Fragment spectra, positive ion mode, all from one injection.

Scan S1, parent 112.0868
68.0497,4 70.0654,4 83.0604,7 [C4H7N2+ loss of CH3N] 84.0808,11 95.0603,100 [C5H7N2+ loss of NH3] 96.0636,2 112.0868,23 [precursor]
Best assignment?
[M+H]+ of C5H9N3: Histamine, NCCc1c[nH]cn1. Class: Organonitrogen compounds. Retention time: 15 s.
Candidates for C5H9N3 [M+H]+, with the chance of each: Histamine, NCCc1c[nH]cn1 (0.96); other (0.04)

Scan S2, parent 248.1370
58.0013,5 84.9596,5 178.0595,28 [C6H9N3NaO2+ loss of C5H10] 192.9105,6 248.1363,100 [precursor]
Best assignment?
Likely formula C11H19N3O2 ([M+Na]+, ion C11H19N3NaO2+). This ion alone may not settle the call. Retention time: 159 s.

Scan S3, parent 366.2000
87.0554,7 [C3H7N2O+] 120.0806,33 [C8H10N+] 130.9465,7 138.0545,11 [C7H8NO2+] 162.0913,10 [C10H12NO+] 186.0733,6 207.1132,100 [C11H15N2O2+ loss of C7H13NO3] 235.1078,8 [C12H15N2O3+ loss of C6H13NO2] 275.1767,7 331.0856,7
Annotation?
Likely formula C18H27N3O5 ([M+H]+, ion C18H28N3O5+). Retention time: 178 s.
Candidates for C18H27N3O5 [M+H]+, with the chance of each: Ser-Phe-Ile, CCC(C)C(NC(=O)C(Cc1ccccc1)NC(=O)C(N)CO)C(=O)O (0.10); Ser-Phe-Leu, CC(C)CC(NC(=O)C(Cc1ccccc1)NC(=O)C(N)CO)C(=O)O (0.09); other (0.81)

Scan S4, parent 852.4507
50.0106,6 70.0654,100 [C4H8N+] 86.0965,31 [C5H12N+] 120.0805,38 [C8H10N+] 132.1019,11 [C6H14NO2+] 136.0755,18 [C8H10NO+] 169.0966,11 [C8H13N2O2+] 199.1081,49 [C9H15N2O3+] 227.1033,89 283.1429,31 340.1851,11 471.2809,10 587.2932,8 [C26H43N4O11+] 636.7252,10
Which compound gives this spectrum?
Likely formula C43H61N7O11 ([M+H]+, ion C43H62N7O11+). Retention time: 225 s.

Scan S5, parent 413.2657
110.9249,3 133.1020,3 [C10H13+] 159.1166,5 [C12H15+] 265.9165,3 355.2635,11 [C24H35O2+ loss of H3NaO2] 373.2751,6 413.2646,100 [precursor]
Identity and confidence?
Likely formula C24H38O4 ([M+Na]+, ion C24H38NaO4+). Class: Steroids and steroid derivatives. Retention time: 316 s.
Candidates for C24H38O4 [M+Na]+, with the chance of each: 3a,7k-chenodeoxy-cholic-acid, CC(CCC(=O)O)C1CCC2C3C(=O)CC4CC(O)CCC4(C)C3CCC12C (0.30); 12-Ketolithocholic acid, CC(CCC(=O)O)C1CCC2C3CCC4CC(O)CCC4(C)C3CC(=O)C12C (0.14); 3alpha,12beta-Dihydroxy-5beta-chol-6-en-24-oic Acid, CC(CCC(=O)O)C1CCC2C3C=CC4CC(O)CCC4(C)C3CC(O)C12C (0.04); 12alpha-hydroxy-3-oxo-5beta-cholan-24-oate, CC(CCC(=O)O)C1CCC2C3CCC4CC(=O)CCC4(C)C3CC(O)C12C (0.03); other (0.49)

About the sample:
Source: Rattus
Acquired on: Q Exactive
Study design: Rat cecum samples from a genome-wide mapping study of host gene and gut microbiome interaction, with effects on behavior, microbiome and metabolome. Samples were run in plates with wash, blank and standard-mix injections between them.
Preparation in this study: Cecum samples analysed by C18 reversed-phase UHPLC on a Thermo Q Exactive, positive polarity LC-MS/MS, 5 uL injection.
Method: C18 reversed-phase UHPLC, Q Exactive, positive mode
Material: cecum
Study: SEED - Rat Cecum
Repository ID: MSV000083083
